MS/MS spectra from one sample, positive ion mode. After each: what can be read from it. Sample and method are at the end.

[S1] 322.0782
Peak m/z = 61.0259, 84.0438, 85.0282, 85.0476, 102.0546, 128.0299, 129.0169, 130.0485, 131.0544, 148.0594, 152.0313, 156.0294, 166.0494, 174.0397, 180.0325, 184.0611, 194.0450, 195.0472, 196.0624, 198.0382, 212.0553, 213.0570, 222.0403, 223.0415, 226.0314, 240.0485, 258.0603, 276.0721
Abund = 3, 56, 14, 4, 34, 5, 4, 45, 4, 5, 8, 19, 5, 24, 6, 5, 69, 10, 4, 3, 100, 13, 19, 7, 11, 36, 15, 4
ann = -, C4H6NO+, C4H5O2+, -, C4H8NO2+, -, -, -, -, C5H10NO4+, -, C6H6NO4+, C8H8NO3+, C6H8NO5+, -, C8H10NO4+, C9H8NO4+, -, -, -, C9H10NO5+, -, C10H8NO5+, -, -, -, C10H12NO7+ (loss of CH2O2 + H2O), -
Call: Likely formula C11H15NO10 ([M+H]+, ion C11H16NO10+). Likely class: Carboxylic acids and derivatives. Estimated probability 0.98. RT 2.2 min.
Structure candidates for C11H15NO10 [M+H]+, most likely first: O=C(O)CCC(NC(=O)CC(O)(CC(=O)O)C(=O)O)C(=O)O 30% | O=C(O)CCC(NC(=O)C(O)(CC(=O)O)CC(=O)O)C(=O)O 23% | NC(CCC(=O)O)C(=O)OC(CC(=O)O)(CC(=O)O)C(=O)O 5% | other 42%

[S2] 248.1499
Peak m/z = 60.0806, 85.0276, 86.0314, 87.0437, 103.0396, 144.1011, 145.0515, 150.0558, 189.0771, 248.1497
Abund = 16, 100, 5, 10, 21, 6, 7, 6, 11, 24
ann = C3H10N+, C4H5O2+, -, -, C4H7O3+, C7H14NO2+, -, -, -, C11H22NO5+ precursor
Call: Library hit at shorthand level: CAR 4:0;O | C11H21NO5 | [M+H]+. RT 2.2 min.

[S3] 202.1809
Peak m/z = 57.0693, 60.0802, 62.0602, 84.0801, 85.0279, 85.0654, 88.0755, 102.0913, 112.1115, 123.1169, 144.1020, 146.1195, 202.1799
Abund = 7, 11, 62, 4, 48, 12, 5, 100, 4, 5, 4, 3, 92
ann = C4H9+, -, C2H8NO+, C5H10N+, -, C5H9O+, C4H10NO+, C5H12NO+, -, C9H15+ (loss of C2H9NO2), -, -, C11H24NO2+ precursor
Call: Formula C11H23NO2, ion [M+H]+. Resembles 4-Hydroxy-1-(2-hydroxyethyl)-2,2,6,6-tetramethylpiperidine (CC1(C)CC(O)CC(C)(C)N1CCO) but not peak for peak; possibly an isomer. RT 2.3 min.

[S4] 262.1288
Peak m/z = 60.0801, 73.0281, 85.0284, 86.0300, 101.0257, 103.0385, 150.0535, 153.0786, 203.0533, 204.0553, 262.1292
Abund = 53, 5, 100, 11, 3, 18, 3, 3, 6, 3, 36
ann = C3H10N+, C3H5O2+, C4H5O2+, -, -, C4H7O3+, -, -, -, -, C11H20NO6+ precursor
Call: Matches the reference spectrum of CAR 4:1;O2: C11H19NO6, ion [M+H]+. RT 2.3 min.

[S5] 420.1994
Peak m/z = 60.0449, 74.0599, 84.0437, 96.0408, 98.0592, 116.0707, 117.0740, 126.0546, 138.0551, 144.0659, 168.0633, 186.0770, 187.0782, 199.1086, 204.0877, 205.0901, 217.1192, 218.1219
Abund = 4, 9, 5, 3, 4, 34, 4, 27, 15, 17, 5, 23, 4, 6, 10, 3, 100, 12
ann = -, C3H8NO+, C4H6NO+, -, -, C5H10NO2+, -, C6H8NO2+, C7H8NO2+, C6H10NO3+, -, -, -, C9H15N2O3+, -, -, C9H17N2O4+, -
Call: Likely formula C17H29N3O9 ([M+H]+, ion C17H30N3O9+). Likely class: Organooxygen compounds. Estimated probability 0.99. RT 2.3 min.
Structure candidates for C17H29N3O9 [M+H]+, most likely first: CC(=O)NC1C(OC(C)C(N)C(=O)N2CCCC2C(=O)O)OC(CO)C(O)C1O (in silico) 20% | other 80%

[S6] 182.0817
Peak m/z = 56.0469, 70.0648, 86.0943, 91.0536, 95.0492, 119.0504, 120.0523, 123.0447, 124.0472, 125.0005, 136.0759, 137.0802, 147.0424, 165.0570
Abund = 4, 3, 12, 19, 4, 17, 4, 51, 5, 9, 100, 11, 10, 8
ann = -, -, -, C7H7+ (loss of C2H5NO3), C6H7O+ (loss of C3H5NO2), -, -, C7H7O2+ (loss of C2H5NO), -, -, C8H10NO+ (loss of CH2O2), -, -, -
Call: Putatively Tyrosine (C9H11NO3, [M+H]+): NC(Cc1ccc(O)cc1)C(=O)O. RT 2.4 min.

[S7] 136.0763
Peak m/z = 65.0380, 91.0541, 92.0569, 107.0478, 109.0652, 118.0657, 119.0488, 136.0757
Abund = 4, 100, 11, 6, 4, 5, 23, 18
ann = C5H5+ (loss of C3H5NO), C7H7+ (loss of CH3NO), -, -, C7H9O+ (loss of HCN), C8H8N+ (loss of H2O), C8H7O+ (loss of NH3), C8H10NO+ precursor
Call: Ion formula C8H10NO+; adduct and structure open. Possibly formed in the source. Estimated probability 1.00. RT 2.5 min.

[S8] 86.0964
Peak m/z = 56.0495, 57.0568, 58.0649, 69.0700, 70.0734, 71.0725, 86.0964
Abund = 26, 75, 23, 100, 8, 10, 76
ann = C3H6N+ (loss of C2H6), -, C3H8N+ (loss of C2H4), C5H9+ (loss of NH3), -, -, C5H12N+ precursor
Call: Ion formula C5H12N+; adduct and structure open. Estimated probability 0.95. RT 2.5 min.

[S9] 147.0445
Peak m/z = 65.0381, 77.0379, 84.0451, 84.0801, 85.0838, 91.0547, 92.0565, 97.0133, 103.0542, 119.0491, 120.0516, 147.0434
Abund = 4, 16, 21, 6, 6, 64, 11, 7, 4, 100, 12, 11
ann = C5H5+ (loss of C4H2O2), C6H5+ (loss of C3H2O2), -, -, -, C7H7+ (loss of C2O2), -, -, -, C8H7O+ (loss of CO), -, C9H7O2+ precursor
Call: Ion formula C9H7O2+; adduct and structure open. Possibly formed in the source. Estimated probability 1.00. RT 2.5 min.

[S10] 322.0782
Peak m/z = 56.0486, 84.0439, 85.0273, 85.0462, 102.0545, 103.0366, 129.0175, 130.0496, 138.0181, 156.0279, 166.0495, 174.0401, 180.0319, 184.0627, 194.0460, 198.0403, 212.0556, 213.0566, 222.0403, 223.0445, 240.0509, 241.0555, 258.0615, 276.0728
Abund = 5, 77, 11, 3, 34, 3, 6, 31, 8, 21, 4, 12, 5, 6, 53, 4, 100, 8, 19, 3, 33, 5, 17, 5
ann = C3H6N+, C4H6NO+, -, -, C4H8NO2+, -, C5H5O4+, C5H8NO3+, C6H4NO3+, -, C8H8NO3+, C6H8NO5+, -, -, -, -, C9H10NO5+, -, C10H8NO5+, -, C10H10NO6+ (loss of CH6O4), -, C10H12NO7+ (loss of CH2O2 + H2O), -
Call: Likely formula C11H15NO10 ([M+H]+, ion C11H16NO10+). Likely class: Carboxylic acids and derivatives. Estimated probability 0.99. RT 2.7 min.
Structure candidates for C11H15NO10 [M+H]+, most likely first: O=C(O)CCC(NC(=O)CC(O)(CC(=O)O)C(=O)O)C(=O)O 30% | O=C(O)CCC(NC(=O)C(O)(CC(=O)O)CC(=O)O)C(=O)O 23% | NC(CCC(=O)O)C(=O)OC(CC(=O)O)(CC(=O)O)C(=O)O 5% | other 42%

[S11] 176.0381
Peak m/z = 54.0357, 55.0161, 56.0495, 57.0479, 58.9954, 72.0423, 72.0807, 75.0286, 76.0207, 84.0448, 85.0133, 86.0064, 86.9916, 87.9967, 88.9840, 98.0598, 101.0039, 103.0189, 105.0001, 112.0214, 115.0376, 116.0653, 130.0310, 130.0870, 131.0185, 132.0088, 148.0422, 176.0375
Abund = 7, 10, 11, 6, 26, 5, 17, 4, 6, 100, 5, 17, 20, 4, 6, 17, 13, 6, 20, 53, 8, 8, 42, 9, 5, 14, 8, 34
ann = -, -, C3H6N+, -, C2H3S+, -, C4H10N+, -, C2H6NS+, C4H6NO+ (loss of C2H4O2S), -, C3H4NS+ (loss of C3H6O3), -, -, -, C5H8NO+ (loss of CH2O2S), -, -, C3H5O2S+ (loss of C3H5NO), C5H6NS+ (loss of CH2O2 + H2O), -, -, -, -, -, -, C5H10NO2S+ (loss of CO), C6H10NO3S+ precursor
Call: Ion formula C6H10NO3S+; adduct and structure open. Estimated probability 1.00. RT 3.1 min.
Structure candidates, most likely first: 2-acetyl-1,3-thiazolidine-4-carboxylic acid, CC(=O)C1NC(C(=O)O)CS1 as [M+H]+ 35% | 2-(1,2-dihydroxyethyl)-1,3-thiazolidine-4-carboxylic acid, O=C(O)C1CSC(C(O)CO)N1 as [M+H-H2O]+ 4% | O=CCC1NC(C(=O)O)CS1 as [M+H]+ (in silico) 3% | other 58%

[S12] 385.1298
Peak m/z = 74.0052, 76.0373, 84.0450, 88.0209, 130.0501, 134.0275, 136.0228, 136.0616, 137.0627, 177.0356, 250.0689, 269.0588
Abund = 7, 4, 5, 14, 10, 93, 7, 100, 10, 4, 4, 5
ann = -, -, -, C3H6NS+, -, C4H8NO2S+, -, C5H6N5+, -, -, -, -
Call: Formula C14H20N6O5S, ion [M+H]+. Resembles S-adenosylhomocysteine (Nc1ncnc2c1ncn2C1OC(CSCCC(N)C(=O)O)C(O)C1O) but not peak for peak; possibly an isomer. RT 3.2 min.

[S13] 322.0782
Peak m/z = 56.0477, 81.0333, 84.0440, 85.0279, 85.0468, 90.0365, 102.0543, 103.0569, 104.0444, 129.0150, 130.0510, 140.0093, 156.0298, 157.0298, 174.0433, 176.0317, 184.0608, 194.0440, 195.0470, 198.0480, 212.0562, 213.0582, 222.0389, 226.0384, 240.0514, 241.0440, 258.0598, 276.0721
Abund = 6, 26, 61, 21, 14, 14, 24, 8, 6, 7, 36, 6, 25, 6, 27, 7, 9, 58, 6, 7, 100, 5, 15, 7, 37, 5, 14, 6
ann = -, C5H5O+, C4H6NO+, C4H5O2+, -, -, C4H8NO2+, -, -, -, -, -, C6H6NO4+, -, -, -, C8H10NO4+, C9H8NO4+, -, -, C9H10NO5+, -, C10H8NO5+, -, C10H10NO6+ (loss of CH6O4), -, C10H12NO7+ (loss of CH2O2 + H2O), C10H14NO8+ (loss of CH2O2)
Call: Likely formula C11H15NO10 ([M+H]+, ion C11H16NO10+). Estimated probability 0.96. RT 3.2 min.
Structure candidates for C11H15NO10 [M+H]+, most likely first: O=C(O)CCC(NC(=O)CC(O)(CC(=O)O)C(=O)O)C(=O)O 30% | O=C(O)CCC(NC(=O)C(O)(CC(=O)O)CC(=O)O)C(=O)O 23% | NC(CCC(=O)O)C(=O)OC(CC(=O)O)(CC(=O)O)C(=O)O 5% | other 42%

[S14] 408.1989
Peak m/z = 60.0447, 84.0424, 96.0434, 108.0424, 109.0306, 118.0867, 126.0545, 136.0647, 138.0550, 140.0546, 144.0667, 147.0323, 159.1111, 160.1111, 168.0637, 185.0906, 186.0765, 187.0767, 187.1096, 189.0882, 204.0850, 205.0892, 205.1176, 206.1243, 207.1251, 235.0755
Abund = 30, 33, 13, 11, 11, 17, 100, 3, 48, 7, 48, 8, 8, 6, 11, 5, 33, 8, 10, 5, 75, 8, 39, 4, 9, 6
ann = C2H6NO+, -, C5H6NO+, -, -, C5H12NO2+, C6H8NO2+, -, C7H8NO2+, C3H10NO5+, -, -, -, C11H14N+, -, -, C8H12NO4+, -, C11H13N3+•, -, -, -, C8H17N2O4+, -, -, -
Call: Likely formula C16H29N3O9 ([M+H]+, ion C16H30N3O9+). Estimated probability 0.97. RT 3.4 min.
Structure candidates for C16H29N3O9 [M+H]+, most likely first: CC(=O)NC1C(OCC(N)C(=O)NC(C(=O)O)C(C)C)OC(CO)C(O)C1O (in silico) 20% | other 80%

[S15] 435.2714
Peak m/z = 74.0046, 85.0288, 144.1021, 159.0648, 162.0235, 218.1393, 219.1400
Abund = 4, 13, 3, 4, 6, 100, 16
ann = -, C4H5O2+, -, C7H11O4+, -, C10H20NO4+, -
Call: Ion formula C20H39N2O8+; adduct and structure open. Estimated probability 0.98. RT 3.7 min.

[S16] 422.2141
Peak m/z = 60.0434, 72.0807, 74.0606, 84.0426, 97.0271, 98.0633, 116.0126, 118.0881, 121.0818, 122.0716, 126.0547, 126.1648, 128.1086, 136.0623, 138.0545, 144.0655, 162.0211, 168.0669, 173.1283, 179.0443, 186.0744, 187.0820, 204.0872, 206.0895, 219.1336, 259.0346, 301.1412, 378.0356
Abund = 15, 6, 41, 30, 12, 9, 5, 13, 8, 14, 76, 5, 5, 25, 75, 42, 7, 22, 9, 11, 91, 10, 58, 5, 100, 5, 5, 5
ann = C2H6NO+, C4H10N+, C3H8NO+, -, C3H3N3O+•, -, -, -, -, C6H8N3+, C6H8NO2+, -, -, C7H8N2O+•, C7H8NO2+, C6H10NO3+, -, -, C8H17N2O2+, C8H7N2O3+, -, -, C8H14NO5+, -, C9H19N2O4+, -, -, -
Call: Likely formula C17H31N3O9 ([M+H]+, ion C17H32N3O9+). Likely class: Organooxygen compounds. Estimated probability 0.91. RT 3.7 min.
Structure candidates for C17H31N3O9 [M+H]+, most likely first: CC(=O)NC1C(OC(C)C(N)C(=O)NC(C(=O)O)C(C)C)OC(CO)C(O)C1O (in silico) 17% | other 83%

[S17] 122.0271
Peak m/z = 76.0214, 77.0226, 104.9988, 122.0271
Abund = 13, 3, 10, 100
ann = C2H6NS+ (loss of CH2O2), -, -, C3H8NO2S+ precursor
Call: Likely formula C3H7NO2S ([M+H]+, ion C3H8NO2S+). Estimated probability 0.96. RT 3.9 min.
Structure candidates for C3H7NO2S [M+H]+, most likely first: Cysteine, NC(CS)C(=O)O 44% | 2-amino-3-hydroxysulfanylpropanal, NC(C=O)CSO 4% | other 52%

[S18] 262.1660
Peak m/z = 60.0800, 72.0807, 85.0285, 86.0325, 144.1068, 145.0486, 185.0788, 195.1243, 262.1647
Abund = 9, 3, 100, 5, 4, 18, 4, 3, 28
ann = C3H10N+, -, C4H5O2+, -, -, C6H9O4+, -, -, C12H24NO5+ precursor
Call: Lipid: CAR 5:0;O (C12H23NO5, [M+H]+). RT 4.7 min.

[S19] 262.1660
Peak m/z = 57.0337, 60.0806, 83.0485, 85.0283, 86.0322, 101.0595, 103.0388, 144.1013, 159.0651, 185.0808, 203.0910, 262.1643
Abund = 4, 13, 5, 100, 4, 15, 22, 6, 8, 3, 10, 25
ann = C3H5O+, C3H10N+, C5H7O+, C4H5O2+, -, C5H9O2+, C4H7O3+, C7H14NO2+, C7H11O4+, -, C9H15O5+ (loss of C3H9N), C12H24NO5+ precursor
Call: [M+H]+ of CAR 5:0;O, C12H23NO5 (rule-based lipid annotation). RT 5.2 min.

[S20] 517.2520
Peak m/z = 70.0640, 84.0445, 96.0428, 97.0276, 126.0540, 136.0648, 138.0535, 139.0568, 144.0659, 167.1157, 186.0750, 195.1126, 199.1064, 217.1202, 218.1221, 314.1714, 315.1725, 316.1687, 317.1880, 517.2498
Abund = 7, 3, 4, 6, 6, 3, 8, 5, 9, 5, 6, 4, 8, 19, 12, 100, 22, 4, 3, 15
ann = -, -, -, C5H5O2+, C6H8NO2+, -, -, -, C6H10NO3+, -, -, C10H15N2O2+, -, C12H15N3O+•, -, C14H24N3O5+, -, -, -, C22H37N4O10+ precursor
Call: Likely formula C22H36N4O10 ([M+H]+, ion C22H37N4O10+). Likely class: Polypeptides. Estimated probability 0.96. RT 5.3 min.
Structure candidates for C22H36N4O10 [M+H]+, most likely first: CC(=O)NC1C(OC(C)C(NC(=O)C2CCCN2C(=O)C2CCCN2)C(=O)O)OC(CO)C(O)C1O (in silico) 22% | other 78%

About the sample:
Species: Homo sapiens
Acquired on: 6545 Q-TOF LC/MS
Sample: strain: A549; material: lung cancer cell lysate
Data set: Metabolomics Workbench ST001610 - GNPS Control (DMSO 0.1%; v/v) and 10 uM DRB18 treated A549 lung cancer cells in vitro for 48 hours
